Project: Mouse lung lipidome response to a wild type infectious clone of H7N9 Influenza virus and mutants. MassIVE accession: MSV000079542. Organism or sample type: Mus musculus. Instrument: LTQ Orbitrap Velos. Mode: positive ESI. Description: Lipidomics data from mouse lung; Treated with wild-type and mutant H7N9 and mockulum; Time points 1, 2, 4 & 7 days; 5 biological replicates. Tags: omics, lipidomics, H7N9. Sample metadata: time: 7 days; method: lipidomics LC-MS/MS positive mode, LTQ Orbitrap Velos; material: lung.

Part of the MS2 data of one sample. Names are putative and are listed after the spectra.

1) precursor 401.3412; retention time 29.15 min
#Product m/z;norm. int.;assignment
95.086;37;C7H11+
97.065;89;C6H9O+
109.101;22;C8H13+
149.096;21;C10H13O+
159.117;24;
163.112;20;C11H15O+
175.112;32;C12H15O+
177.127;122;C12H17O+
207.211;24;C15H27+
215.143;22;
217.159;18;C15H21O+
229.159;23;C16H21O+
253.195;22;
257.190;28;C18H25O+
271.206;37;C19H27O+
365.321;108;C27H41+ loss of 2 H2O
383.331;378;C27H43O+ loss of H2O
401.342;999;precursor
2) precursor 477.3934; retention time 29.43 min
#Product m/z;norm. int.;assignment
95.086;78;C7H11+
97.101;77;C7H13+
109.101;74;C8H13+
111.117;63;C8H15+
123.081;94;C8H11O+
125.060;104;C7H9O2+
127.075;583;C7H11O2+
139.075;999;C8H11O2+
167.070;105;C9H11O3+
177.091;168;C11H13O2+
301.289;103;C22H37+
319.300;250;C22H39O+
347.331;371;C24H43O+
373.310;131;C25H41O2+
399.361;82;C28H47O+ loss of C2H6O3
417.373;540;C28H49O2+ loss of C2H4O2
445.368;391;C29H49O3+ loss of CH4O
477.394;353;precursor
3) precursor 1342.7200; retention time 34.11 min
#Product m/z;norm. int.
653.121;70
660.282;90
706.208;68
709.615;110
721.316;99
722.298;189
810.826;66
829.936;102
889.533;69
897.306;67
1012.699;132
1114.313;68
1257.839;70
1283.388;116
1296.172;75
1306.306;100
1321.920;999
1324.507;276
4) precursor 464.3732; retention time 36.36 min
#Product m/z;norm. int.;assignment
99.044;227;C5H7O2+
100.112;269;
109.066;151;C7H9O+
112.913;159;
115.007;149;
140.065;159;
149.023;999;C8H5O3+
176.961;177;
204.793;165;
210.029;167;
258.008;157;
264.269;234;C18H34N+
389.401;160;
422.391;185;
424.320;163;
5) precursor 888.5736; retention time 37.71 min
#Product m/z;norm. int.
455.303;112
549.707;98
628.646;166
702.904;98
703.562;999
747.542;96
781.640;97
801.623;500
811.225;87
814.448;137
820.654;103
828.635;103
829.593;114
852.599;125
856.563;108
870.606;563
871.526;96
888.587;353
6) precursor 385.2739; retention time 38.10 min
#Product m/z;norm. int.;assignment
91.054;999;C7H7+
93.070;870;C7H9+
95.086;503;C7H11+
103.075;190;C5H11O2+
105.070;744;C8H9+
107.086;423;C8H11+
109.065;180;C7H9O+
117.070;475;C9H9+
119.086;685;C9H11+
121.101;271;C9H13+
129.070;195;C10H9+
131.086;620;C10H11+
133.101;377;C10H13+
143.086;199;C11H11+
145.101;380;C11H13+
147.117;170;C11H15+
159.117;238;C12H15+
385.271;235;precursor
7) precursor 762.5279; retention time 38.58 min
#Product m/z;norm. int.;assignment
183.992;138;C7H5O4P+•
399.265;73;C22H40O4P+
577.519;999;C37H69O4+
578.376;25;
621.588;65;
744.588;110;
8) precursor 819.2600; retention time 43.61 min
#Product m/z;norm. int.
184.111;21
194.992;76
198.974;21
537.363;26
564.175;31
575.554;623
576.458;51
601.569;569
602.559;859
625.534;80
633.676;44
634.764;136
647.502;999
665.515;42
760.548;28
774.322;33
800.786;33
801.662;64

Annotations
1 (401.3412): C27H44O2, [M+H]+: 7-alpha-hydroxy-4-cholesten-3-one or an isomer (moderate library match). CC(C)CCCC(C)C1CCC2C3C(O)CC4=CC(=O)CCC4(C)C3CCC12C Ambiguous: 7alpha-Hydroxy-4-cholesten-3-one (CC(C)CCCC(C)C1CCC2C3C(O)C=C4CC(=O)CCC4(C)C3CCC12C) fits too. Belongs to Lipids and lipid-like molecules / Steroids and steroid derivatives.
2 (477.3934): The ion is C30H53O4+.
3 (1342.7200): No annotation.
4 (464.3732): The ion is C28H50NO4+. Class: Benzene and substituted derivatives.
5 (888.5736): phosphatidylserine; PS 44:8; C50H82NO10P; [M+H]+.
6 (385.2739): The ion is C25H37O3+.
7 (762.5279): phosphatidylserine; PS 34:1; C40H76NO10P; [M+H]+.
8 (819.2600): Unassigned.
